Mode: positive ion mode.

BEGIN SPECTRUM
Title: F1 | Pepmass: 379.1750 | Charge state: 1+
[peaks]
(133.1012,50) [C10H13+],
(241.1221,44) [C16H17O2+ loss of C4H10O5],
(255.1382,45) [C17H19O2+ loss of C3H8O5],
(269.1523,44),
(297.1485,48) [C19H21O3+ loss of CH6O4],
(301.1437,45) [C18H21O4+ loss of C2H6O3],
(315.1593,80) [C19H23O4+ loss of CH2O2 + H2O],
(343.1543,64) [C20H23O5+ loss of 2 H2O],
(361.1656,100) [C20H25O6+ loss of H2O],
(379.1773,76) [C20H27O7+ (precursor)]
END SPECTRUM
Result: Composition C20H27O7+; not identified further. Eluted at 354 s.

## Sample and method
Source given for the study: environmental samples
MS platform: Q Exactive
Preparation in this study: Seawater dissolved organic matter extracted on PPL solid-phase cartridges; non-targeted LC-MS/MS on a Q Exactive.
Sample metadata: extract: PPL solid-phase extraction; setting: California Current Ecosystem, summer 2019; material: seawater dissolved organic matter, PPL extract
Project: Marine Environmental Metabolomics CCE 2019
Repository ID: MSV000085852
